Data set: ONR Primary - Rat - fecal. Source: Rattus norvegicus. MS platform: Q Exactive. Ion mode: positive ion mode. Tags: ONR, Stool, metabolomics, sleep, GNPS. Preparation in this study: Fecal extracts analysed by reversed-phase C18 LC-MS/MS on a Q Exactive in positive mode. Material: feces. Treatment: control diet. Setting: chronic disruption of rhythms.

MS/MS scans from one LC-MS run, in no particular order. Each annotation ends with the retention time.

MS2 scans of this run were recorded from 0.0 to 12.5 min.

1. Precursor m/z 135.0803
55.018 : 15 <C3H3O+> | 67.055 : 3 <C5H7+> | 79.054 : 28 <C6H7+> | 91.054 : 13 <C7H7+> | 93.070 : 17 <C7H9+> | 105.070 : 6 <C8H9+> | 107.049 : 10 <C7H7O+> | 107.085 : 18 <C8H11+> | 117.070 : 6 <C9H9+> | 135.080 : 100 <precursor>
Assignment: Composition C9H11O+; not identified further. (p = 1.00). tR 2.2 min.

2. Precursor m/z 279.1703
69.070 : 3 | 86.097 : 100 <C5H12N+> | 91.911 : 6 | 120.081 : 3 | 124.087 : 4 | 156.011 : 5 | 166.086 : 3 | 204.044 : 15 | 279.170 : 4 <precursor>
Assignment: Likely formula C15H22N2O3 ([M+H]+, ion C15H23N2O3+). Likely class: Carboxylic acids and derivatives. (p = 0.98). tR 2.6 min.
Chance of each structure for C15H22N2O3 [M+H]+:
16% H-Ile-Phe, CCC(C)C(N)C(=O)NC(Cc1ccccc1)C(=O)O
12% H-Leu-Phe-OH, CC(C)CC(N)C(=O)NC(Cc1ccccc1)C(=O)O
72% not listed

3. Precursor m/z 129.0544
55.055 : 100 <C4H7+> | 55.935 : 11 | 59.050 : 24 <C3H7O+> | 70.942 : 6 | 83.049 : 53 <C5H7O+> | 88.953 : 9 | 88.968 : 3 | 101.060 : 35 <C5H9O2+> | 111.044 : 13 <C6H7O2+> | 111.968 : 4
Assignment: Likely formula C6H8O3 ([M+H]+, ion C6H9O3+). Likely class: Lactones. (p = 0.80). tR 2.5 min.
Chance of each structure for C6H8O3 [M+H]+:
14% Oxepane-2,7-dione, O=C1CCCCC(=O)O1
86% not listed

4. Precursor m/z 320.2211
58.066 : 7 <C3H8N+> | 91.054 : 52 <C7H7+> | 95.085 : 5 <C7H11+> | 107.085 : 7 <C8H11+> | 159.117 : 10 <C12H15+> | 185.132 : 5 <C14H17+> | 195.114 : 10 | 228.160 : 26 <C12H22NO3+> | 285.929 : 5 | 320.222 : 100 <precursor>
Assignment: Composition C19H30NO3+; not identified further. (p = 0.99). tR 3.0 min.

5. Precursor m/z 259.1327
86.097 : 9 | 186.104 : 100 <C13H14O+•> | 187.107 : 7 | 199.112 : 19 <C14H15O+> | 213.128 : 4 | 244.110 : 10 | 259.133 : 41 <precursor>
Assignment: Composition C16H19O3+; not identified further. (p = 0.99). tR 3.0 min.

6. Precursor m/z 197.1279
67.055 : 11 <C5H7+> | 72.937 : 10 | 91.054 : 5 <C7H7+> | 109.101 : 18 <C8H13+> | 113.964 : 44 | 115.964 : 9 | 131.974 : 21 | 137.096 : 100 <C9H13O+> | 154.123 : 30 <C9H16NO+> | 197.130 : 9 <precursor>
Assignment: Composition C10H17N2O2+; not identified further. (p = 0.97). tR 2.6 min.

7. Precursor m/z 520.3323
87.044 : 8 <C4H7O2+> | 89.060 : 100 <C4H9O2+ from *CCOCCO> | 133.086 : 61 <C6H13O3+ from *CCOCCOCCO> | 177.112 : 14 <C8H17O4+ from *CCOCCOCCOCCO> | 503.304 : 4
Assignment: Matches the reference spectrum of undecaethylene glycol. Formula C22H46O12, ion [M+NH4]+, structure OCCOCCOCCOCCOCCOCCOCCOCCOCCOCCOCCO. Class: Organic oxygen compounds / Organooxygen compounds. tR 2.9 min.

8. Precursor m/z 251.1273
149.096 : 46 <C10H13O+> | 151.076 : 9 <C9H11O2+> | 187.111 : 5 <C13H15O+> | 191.107 : 100 <C12H15O2+> | 193.086 : 76 <C11H13O3+> | 195.117 : 5 | 204.151 : 5 | 205.124 : 25 | 233.118 : 8 <C14H17O3+> | 251.127 : 19 <precursor>
Assignment: Likely formula C14H18O4 ([M+H]+, ion C14H19O4+). (p = 0.94). tR 2.9 min.

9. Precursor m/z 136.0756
53.039 : 2 <C4H5+> | 79.054 : 4 <C6H7+> | 81.070 : 2 <C6H9+> | 91.054 : 15 <C7H7+> | 93.070 : 11 <C7H9+> | 107.086 : 2 | 108.081 : 6 <C7H10N+> | 109.065 : 2 <C7H9O+> | 126.055 : 5 | 136.076 : 100 <precursor>
Assignment: Composition C8H10NO+; not identified further. (p = 1.00). tR 2.8 min.

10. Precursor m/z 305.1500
92.083 : 4 | 133.032 : 4 | 136.076 : 40 <C8H10NO+> | 149.096 : 5 <C10H13O+> | 152.071 : 8 <C8H10NO2+> | 161.096 : 6 <C11H13O+> | 164.071 : 100 <C9H10NO2+> | 180.103 : 8 <C10H14NO2+> | 182.081 : 22 <C9H12NO3+> | 287.138 : 7 <C16H19N2O3+>
Assignment: Composition C16H21N2O4+; not identified further. Likely class: Pyridines and derivatives. (p = 1.00). tR 3.0 min.

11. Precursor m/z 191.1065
91.054 : 15 <C7H7+> | 105.070 : 29 <C8H9+> | 121.065 : 13 <C8H9O+> | 131.085 : 47 <C10H11+> | 145.101 : 97 <C11H13+> | 147.080 : 13 <C10H11O+> | 149.096 : 28 <C10H13O+> | 163.112 : 31 <C11H15O+> | 173.096 : 58 <C12H13O+> | 191.107 : 100 <precursor>
Assignment: Composition C12H15O2+; not identified further. (p = 1.00). tR 3.0 min.

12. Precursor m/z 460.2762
84.045 : 5 <C4H6NO+> | 86.097 : 98 <C5H12N+> | 130.050 : 36 <C5H8NO3+> | 147.076 : 100 <C5H11N2O3+> | 173.128 : 78 <C8H17N2O2+> | 201.124 : 49 <C9H17N2O3+> | 243.134 : 5 <C11H19N2O4+> | 260.161 : 53 <C11H22N3O4+> | 261.163 : 3
Assignment: Likely formula C20H37N5O7 ([M+H]+, ion C20H38N5O7+). (p = 1.00). tR 2.4 min.

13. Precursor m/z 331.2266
81.070 : 11 <C6H9+> | 105.070 : 10 <C8H9+> | 107.086 : 10 <C8H11+> | 123.044 : 13 <C7H7O2+> | 147.117 : 15 <C11H15+> | 149.060 : 100 <C9H9O2+> | 165.055 : 13 <C9H9O3+> | 313.106 : 13 | 313.216 : 10 <C21H29O2+> | 331.227 : 32 <precursor>
Assignment: Composition C21H31O3+; not identified further. (p = 1.00). tR 3.0 min.

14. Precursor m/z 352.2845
58.066 : 6 <C3H8N+> | 69.973 : 5 | 74.947 : 6 | 84.081 : 7 <C5H10N+> | 91.054 : 48 <C7H7+> | 135.024 : 6 | 214.920 : 9 | 352.285 : 100 <precursor>
Assignment: Composition C21H38NO3+; not identified further. (p = 0.92). tR 2.8 min.
Chance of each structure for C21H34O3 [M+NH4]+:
9% benzyl 3-hydroxytetradecanoate, CCCCCCCCCCCC(O)CC(=O)OCc1ccccc1
4% 3-phenylmethoxytetradecanoic acid, CCCCCCCCCCCC(CC(=O)O)OCc1ccccc1
87% not listed

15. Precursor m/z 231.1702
55.055 : 7 <C4H7+> | 72.081 : 100 <C4H10N+> | 86.097 : 15 <C5H12N+> | 112.076 : 4 | 132.102 : 9 <C6H14NO2+> | 214.180 : 7
Assignment: Likely formula C11H22N2O3 ([M+H]+, ion C11H23N2O3+). Likely class: Carboxylic acids and derivatives. (p = 0.98). tR 2.6 min.
Chance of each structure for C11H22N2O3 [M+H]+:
8% Valylleucine, CC(C)CC(NC(=O)C(N)C(C)C)C(=O)O
5% ValylIsoleucine, CCC(C)C(NC(=O)C(N)C(C)C)C(=O)O
87% not listed

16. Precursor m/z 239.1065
107.049 : 7 <C7H7O+> | 131.049 : 7 <C9H7O+> | 193.086 : 15 | 193.102 : 16 <C15H13+> | 206.072 : 8 <C15H10O+•> | 211.076 : 75 <C14H11O2+> | 211.111 : 23 <C15H15O+> | 221.096 : 24 <C16H13O+> | 224.083 : 20 <C15H12O2+•> | 239.107 : 100 <precursor>
Assignment: Composition C16H15O2+; not identified further. (p = 1.00). tR 2.8 min.

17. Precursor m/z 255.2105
83.086 : 7 <C6H11+> | 95.085 : 9 <C7H11+> | 121.101 : 11 <C9H13+> | 133.101 : 8 <C10H13+> | 135.117 : 8 <C10H15+> | 145.101 : 11 <C11H13+> | 147.117 : 11 <C11H15+> | 159.117 : 17 <C12H15+> | 173.132 : 22 <C13H17+> | 255.211 : 100 <precursor>
Assignment: Composition C19H27+; not identified further. Likely class: Steroids and steroid derivatives. (p = 1.00). tR 2.9 min.

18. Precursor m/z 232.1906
55.055 : 12 <C4H7+> | 72.081 : 18 <C4H10N+> | 84.081 : 14 <C5H10N+> | 101.060 : 16 <C5H9O2+> | 112.076 : 43 <C6H10NO+> | 114.128 : 16 <C7H16N+> | 187.148 : 10 | 196.170 : 22 <C12H22NO+> | 214.180 : 37 <C12H24NO2+> | 232.191 : 100 <precursor>
Assignment: Likely formula C12H25NO3 ([M+H]+, ion C12H26NO3+). (p = 0.96). tR 2.7 min.

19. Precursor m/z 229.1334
69.045 : 9 <C3H5N2+> | 69.070 : 4 <C5H9+> | 70.066 : 17 <C4H8N+> | 72.889 : 3 | 83.086 : 8 <C6H11+> | 84.014 : 3 | 161.096 : 20 <C11H13O+> | 213.825 : 4 | 229.134 : 100 <precursor>
Assignment: Likely formula C14H16N2O ([M+H]+, ion C14H17N2O+). (p = 0.90). tR 2.7 min.

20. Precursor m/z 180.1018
55.055 : 40 <C4H7+> | 56.965 : 48 | 80.050 : 100 <C5H6N+> | 83.049 : 20 <C5H7O+> | 97.991 : 25 | 101.060 : 55 <C5H9O2+> | 116.972 : 28 | 119.086 : 19 <C9H11+> | 150.091 : 18 <C9H12NO+> | 180.102 : 99 <precursor>
Assignment: Composition C10H14NO2+; not identified further. (p = 1.00). tR 2.3 min.
Chance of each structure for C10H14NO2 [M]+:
29% carboxybutylpyridinium, O=C(O)CCCC[n+]1ccccc1
71% not listed

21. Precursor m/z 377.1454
57.034 : 10 <C3H5O+> | 69.034 : 15 <C4H5O+> | 99.044 : 12 <C5H7O2+> | 172.088 : 8 <C10H10N3+> | 216.078 : 8 | 243.088 : 100 <C12H11N4O2+ from *n1c2nc(=O)nc(O)c-2nc2cc(C)c(C)cc21> | 244.092 : 10 | 359.136 : 3 <C17H19N4O5+> | 377.146 : 99 <precursor>
Assignment: Riboflavin, C17H20N4O6, [M+H]+, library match (level 2). SMILES c1c(C)c(C)cc2c1nc1c(O)nc(=O)nc-1n2CC(O)C(O)C(O)CO. Belongs to Organoheterocyclic compounds > Pteridines and derivatives. tR 2.5 min.

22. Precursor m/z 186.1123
55.055 : 5 <C4H7+> | 83.086 : 12 <C6H11+> | 126.091 : 100 <C7H12NO+> | 127.095 : 5 | 186.112 : 30 <precursor>
Assignment: Composition C9H16NO3+; not identified further. (p = 0.99). tR 2.7 min.

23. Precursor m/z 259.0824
170.072 : 2 <C10H8N3+> | 188.082 : 16 <C10H10N3O+> | 232.072 : 17 <C11H10N3O3+> | 232.117 : 1 | 259.083 : 100 <precursor>
Assignment: Likely formula C12H10N4O3 ([M+H]+, ion C12H11N4O3+). Likely class: Pteridines and derivatives. (p = 0.98). tR 2.3 min.
Chance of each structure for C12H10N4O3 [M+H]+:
10% 8-methoxy-7-methyl-1H-benzo[g]pteridine-2,4-dione, COc1cc2nc3[nH]c(=O)[nH]c(=O)c3nc2cc1C
7% 11-hydroxylumichrome, Cc1cc2nc3[nH]c(=O)[nH]c(=O)c3nc2cc1CO
83% not listed

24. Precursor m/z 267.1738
181.101 : 4 <C14H13+> | 205.102 : 6 <C16H13+> | 206.109 : 3 | 207.118 : 16 <C16H15+> | 209.133 : 4 <C16H17+> | 220.125 : 11 <C17H16+•> | 221.133 : 10 <C17H17+> | 234.141 : 7 <C18H18+•> | 249.164 : 42 <C19H21+> | 267.175 : 100 <precursor>
Assignment: Composition C19H23O+; not identified further. (p = 0.99). tR 2.9 min.

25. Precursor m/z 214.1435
55.055 : 14 <C4H7+> | 72.081 : 7 <C4H10N+> | 83.086 : 37 <C6H11+> | 86.096 : 8 <C5H12N+> | 97.065 : 7 <C6H9O+> | 126.091 : 100 <C7H12NO+> | 149.941 : 6 | 156.081 : 14 | 196.133 : 16 <C11H18NO2+> | 214.144 : 11 <precursor>
Assignment: Composition C11H20NO3+; not identified further. (p = 1.00). tR 2.8 min.

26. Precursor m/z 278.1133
70.066 : 4 | 80.948 : 9 | 193.219 : 4 | 198.103 : 5 <C12H12N3+> | 216.113 : 100 <C12H14N3O+> | 217.116 : 4 | 242.092 : 22 <C13H12N3O2+> | 260.103 : 22 <C13H14N3O3+> | 278.114 : 20 <precursor>
Assignment: Likely formula C13H15N3O4 ([M+H]+, ion C13H16N3O4+). (p = 0.72). tR 2.3 min.

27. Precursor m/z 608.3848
87.044 : 13 <C4H7O2+> | 89.060 : 100 <C4H9O2+> | 131.070 : 3 | 133.086 : 58 <C6H13O3+> | 177.112 : 11 <C8H17O4+>
Assignment: Tentative: HO-PEG13-OH (C26H54O14, [M+NH4]+), OCCOCCOCCOCCOCCOCCOCCOCCOCCOCCOCCOCCOCCO, or a close isomer. tR 3.0 min.

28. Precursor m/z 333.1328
123.044 : 44 <C7H7O2+> | 145.065 : 17 <C10H9O+> | 149.060 : 100 <C9H9O2+> | 161.060 : 7 <C10H9O2+> | 179.071 : 7 <C10H11O3+> | 187.075 : 32 <C12H11O2+> | 205.085 : 18 <C12H13O3+> | 255.104 : 7 | 279.101 : 43 <C18H15O3+> | 297.112 : 58 <C18H17O4+>
Assignment: Composition C18H21O6+; not identified further. (p = 1.00). tR 2.7 min.

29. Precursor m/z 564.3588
87.044 : 12 <C4H7O2+> | 89.060 : 100 <C4H9O2+ from *CCOCCO> | 133.086 : 55 <C6H13O3+ from *CCOCCOCCO> | 177.112 : 13 <C8H17O4+ from *CCOCCOCCOCCO>
Assignment: [M+NH4]+, C24H50O13, OCCOCCOCCOCCOCCOCCOCCOCCOCCOCCOCCOCCO, dodecaethylene glycol [level 2]. Belongs to Organic oxygen compounds / Organooxygen compounds. tR 2.9 min.

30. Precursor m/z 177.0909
91.054 : 11 <C7H7+> | 93.070 : 13 <C7H9+> | 95.049 : 14 <C6H7O+> | 107.086 : 9 <C8H11+> | 117.070 : 31 <C9H9+> | 131.086 : 45 <C10H11+> | 135.080 : 10 <C9H11O+> | 149.096 : 57 <C10H13O+> | 159.081 : 38 <C11H11O+> | 177.091 : 100 <precursor>
Assignment: Likely formula C11H12O2 ([M+H]+, ion C11H13O2+). (p = 0.85). tR 2.6 min.
Chance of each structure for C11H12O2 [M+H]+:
6% tetracyclo[6.3.0.02,6.05,9]undecane-3,11-dione, O=C1CC2C3CC(=O)C4C3CC2C14
4% 2,3a,5,6,7,7a-hexahydro-1H-cyclopenta[a]pentalene-3,4-dione, O=C1CCC2=C1C1C(=O)CCC1C2
90% not listed

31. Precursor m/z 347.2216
81.070 : 10 <C6H9+> | 105.070 : 9 <C8H9+> | 121.065 : 19 <C8H9O+> | 130.065 : 12 | 133.101 : 10 <C10H13+> | 176.071 : 9 | 271.206 : 10 <C19H27O+> | 311.200 : 30 <C21H27O2+> | 329.211 : 12 <C21H29O3+> | 347.222 : 100 <precursor>
Assignment: Composition C21H31O4+; not identified further. (p = 1.00). tR 3.0 min.

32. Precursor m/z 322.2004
55.055 : 6 <C4H7+> | 88.054 : 3 | 101.060 : 5 <C5H9O2+> | 161.041 : 3 | 198.112 : 4 <C10H16NO3+> | 204.139 : 19 <C13H18NO+> | 214.757 : 3 | 222.149 : 17 <C13H20NO2+> | 270.060 : 3 | 322.201 : 100 <precursor>
Assignment: Composition C18H28NO4+; not identified further. (p = 1.00). tR 2.9 min.

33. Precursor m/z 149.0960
55.018 : 11 <C3H3O+> | 79.054 : 20 <C6H7+> | 93.070 : 34 <C7H9+> | 105.070 : 15 <C8H9+> | 107.086 : 25 <C8H11+> | 121.101 : 17 <C9H13+> | 125.961 : 11 | 130.966 : 15 | 131.085 : 11 <C10H11+> | 149.096 : 100 <precursor>
Assignment: Composition C10H13O+; not identified further. (p = 1.00). tR 2.6 min.

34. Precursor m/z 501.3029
86.097 : 86 <C5H12N+> | 130.050 : 30 <C5H8NO3+> | 147.077 : 100 <C5H11N2O3+> | 196.145 : 44 <C10H18N3O+> | 197.129 : 31 <C10H17N2O2+> | 214.155 : 44 <C10H20N3O2+> | 224.139 : 24 <C11H18N3O2+> | 242.150 : 35 <C11H20N3O3+> | 260.161 : 41 <C11H22N3O4+> | 355.236 : 21
Assignment: Likely formula C22H40N6O7 ([M+H]+, ion C22H41N6O7+). Likely class: Polypeptides. (p = 0.98). tR 2.3 min.
Chance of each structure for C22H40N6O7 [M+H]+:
11% CC(C)CC(NC(=O)C(N)CCC(N)=O)C(=O)NC(CC(C)C)C(=O)NC(CCC(N)=O)C(=O)O (in silico)
4% CCC(C)C(NC(=O)C(N)CCC(N)=O)C(=O)NC(CC(C)C)C(=O)NC(CCC(N)=O)C(=O)O (in silico)
85% not listed

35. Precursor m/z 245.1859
55.055 : 7 <C4H7+> | 72.081 : 100 <C4H10N+> | 86.097 : 38 <C5H12N+> | 146.117 : 58 <C7H16NO2+> | 157.088 : 5 | 166.067 : 6 | 169.878 : 6 | 172.112 : 7 | 209.129 : 27 | 227.142 : 8
Assignment: Likely formula C12H24N2O3 ([M+H]+, ion C12H25N2O3+). Likely class: Carboxylic acids and derivatives. (p = 0.96). tR 2.7 min.

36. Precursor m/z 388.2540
87.044 : 4 | 89.060 : 100 <C4H9O2+ from *CCOCCO> | 133.086 : 61 <C6H13O3+ from *CCOCCOCCO> | 177.112 : 15 <C8H17O4+ from *CCOCCOCCOCCO> | 371.228 : 15 <C16H35O9+>
Assignment: C16H34O9, seen as [M+NH4]+; assigned to Octaethylene glycol, OCCOCCOCCOCCOCCOCCOCCOCCO. Likely class: Organooxygen compounds. (p = 0.90). tR 2.5 min.
Chance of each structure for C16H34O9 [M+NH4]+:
90% Octaethylene glycol, OCCOCCOCCOCCOCCOCCOCCOCCO
10% not listed

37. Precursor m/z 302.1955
55.055 : 7 <C4H7+> | 100.076 : 9 <C5H10NO+> | 101.060 : 15 <C5H9O2+> | 112.076 : 59 <C6H10NO+> | 140.071 : 44 <C7H10NO2+> | 166.122 : 5 <C10H16NO+> | 184.133 : 20 <C10H18NO2+> | 238.180 : 5 <C14H24NO2+> | 266.174 : 30 <C15H24NO3+> | 302.196 : 100 <precursor>
Assignment: Likely formula C15H27NO5 ([M+H]+, ion C15H28NO5+). (p = 0.92). tR 2.6 min.
